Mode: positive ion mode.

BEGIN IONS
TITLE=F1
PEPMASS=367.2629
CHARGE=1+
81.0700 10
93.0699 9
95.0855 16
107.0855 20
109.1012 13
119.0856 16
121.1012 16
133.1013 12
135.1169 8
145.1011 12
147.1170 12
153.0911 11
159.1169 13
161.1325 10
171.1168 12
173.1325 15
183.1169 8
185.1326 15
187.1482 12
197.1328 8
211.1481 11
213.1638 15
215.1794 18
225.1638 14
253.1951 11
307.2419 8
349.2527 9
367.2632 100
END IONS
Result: Peaks explained: 215.1794 C16H23+, 121.1012 C9H13+, 107.0855 C8H11+, 95.0855 C7H11+. The ion is C25H35O2+. (p = 0.99). Elutes at 6.6 min.

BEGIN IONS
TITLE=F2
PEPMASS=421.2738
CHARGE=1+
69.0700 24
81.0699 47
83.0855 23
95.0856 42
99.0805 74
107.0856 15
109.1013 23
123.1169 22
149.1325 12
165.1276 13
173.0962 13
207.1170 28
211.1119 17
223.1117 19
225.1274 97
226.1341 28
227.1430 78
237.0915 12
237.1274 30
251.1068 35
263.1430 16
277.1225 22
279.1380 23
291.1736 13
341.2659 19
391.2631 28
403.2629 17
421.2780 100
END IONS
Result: No annotation. Elutes at 6.6 min.

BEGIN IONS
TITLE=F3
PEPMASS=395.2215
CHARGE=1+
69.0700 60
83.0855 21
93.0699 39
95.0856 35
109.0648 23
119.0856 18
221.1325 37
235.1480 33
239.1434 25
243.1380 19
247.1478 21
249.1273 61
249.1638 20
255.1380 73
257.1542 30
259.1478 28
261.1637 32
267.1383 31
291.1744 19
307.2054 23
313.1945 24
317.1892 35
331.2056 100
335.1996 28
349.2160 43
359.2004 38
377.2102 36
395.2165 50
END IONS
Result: Assigned ions: 331.2056 C24H27O+, 255.1380 C17H19O2+, 249.1273 C18H17O+, 69.0700 C5H9+. The ion is C25H31O4+. (p = 1.00). Elutes at 6.6 min.

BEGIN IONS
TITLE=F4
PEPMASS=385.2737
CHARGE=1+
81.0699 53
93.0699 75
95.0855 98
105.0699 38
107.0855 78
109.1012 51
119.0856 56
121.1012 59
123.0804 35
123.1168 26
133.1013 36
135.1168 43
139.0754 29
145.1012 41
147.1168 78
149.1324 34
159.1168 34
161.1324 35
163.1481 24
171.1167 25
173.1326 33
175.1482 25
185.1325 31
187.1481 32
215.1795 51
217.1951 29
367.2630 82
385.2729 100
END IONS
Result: Assigned ions: 367.2630 C25H35O2+, 107.0855 C8H11+, 95.0855 C7H11+. The ion is C25H37O3+. (p = 0.93). Elutes at 6.6 min.

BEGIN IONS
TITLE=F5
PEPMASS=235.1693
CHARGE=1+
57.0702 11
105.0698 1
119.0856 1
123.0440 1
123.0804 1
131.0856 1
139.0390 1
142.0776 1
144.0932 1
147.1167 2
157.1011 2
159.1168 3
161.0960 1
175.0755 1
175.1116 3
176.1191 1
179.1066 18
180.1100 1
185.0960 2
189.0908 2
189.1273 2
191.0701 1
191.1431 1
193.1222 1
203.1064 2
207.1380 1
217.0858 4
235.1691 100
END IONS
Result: Peaks explained: 179.1066 C11H15O2+, 175.1116 C12H15O+, 159.1168 C12H15+, 57.0702 C4H9+. C15H23O2+; most likely C15H22O2 as [M+H]+. No structure assigned. (p = 0.94). Elutes at 6.6 min.
Structure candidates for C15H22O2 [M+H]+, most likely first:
3,5-Ditert-butyl-4-hydroxybenzaldehyde, CC(C)(C)c1cc(C=O)cc(C(C)(C)C)c1O, p=0.37
3,5-Di-tert-butylsalicylaldehyde, CC(C)(C)c1cc(C=O)c(O)c(C(C)(C)C)c1, p=0.19
3,5-Di-tert-butylbenzoic acid, CC(C)(C)c1cc(C(=O)O)cc(C(C)(C)C)c1, p=0.04
something else, p=0.40

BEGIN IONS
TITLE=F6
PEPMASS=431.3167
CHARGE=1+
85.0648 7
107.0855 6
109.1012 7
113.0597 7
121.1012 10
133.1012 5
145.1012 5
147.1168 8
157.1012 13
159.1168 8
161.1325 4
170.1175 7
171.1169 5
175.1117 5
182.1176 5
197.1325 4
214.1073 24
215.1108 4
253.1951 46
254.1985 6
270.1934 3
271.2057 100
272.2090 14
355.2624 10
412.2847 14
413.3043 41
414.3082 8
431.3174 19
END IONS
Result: Fragment formulas: 271.2057 C19H27O+, 253.1951 C19H25+. C27H43O4+; most likely C27H42O4 as [M+H]+. No structure assigned. (p = 0.98). Elutes at 6.6 min.

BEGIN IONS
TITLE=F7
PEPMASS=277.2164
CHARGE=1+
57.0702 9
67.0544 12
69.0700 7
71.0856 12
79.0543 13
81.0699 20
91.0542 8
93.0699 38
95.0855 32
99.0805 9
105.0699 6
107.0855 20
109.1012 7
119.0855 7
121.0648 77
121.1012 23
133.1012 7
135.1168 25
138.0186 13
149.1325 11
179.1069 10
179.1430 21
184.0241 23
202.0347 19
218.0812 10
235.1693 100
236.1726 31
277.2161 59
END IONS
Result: The ion is C18H29O2+. (p = 1.00). Elutes at 6.7 min.

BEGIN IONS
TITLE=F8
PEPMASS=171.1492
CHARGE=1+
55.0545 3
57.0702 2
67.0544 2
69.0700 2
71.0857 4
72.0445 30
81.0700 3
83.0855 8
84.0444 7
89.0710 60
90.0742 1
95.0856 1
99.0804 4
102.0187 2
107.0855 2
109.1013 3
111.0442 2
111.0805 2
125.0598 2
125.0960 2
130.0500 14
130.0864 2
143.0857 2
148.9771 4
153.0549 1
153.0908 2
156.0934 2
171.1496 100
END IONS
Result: C9H19N2O+; most likely C9H18N2O as [M+H]+. No structure assigned. (p = 0.93). Elutes at 6.7 min.
Structure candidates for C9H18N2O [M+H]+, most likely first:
3-Cyclohexyl-1,1-dimethylurea, CN(C)C(=O)NC1CCCCC1, p=0.14
something else, p=0.86

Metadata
Source: Alternaria
Mass spectrometer: Q Exactive
Sample: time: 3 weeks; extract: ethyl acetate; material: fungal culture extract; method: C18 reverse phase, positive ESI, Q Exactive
Project: Chemical and Genetic Fungal Diversity
Repository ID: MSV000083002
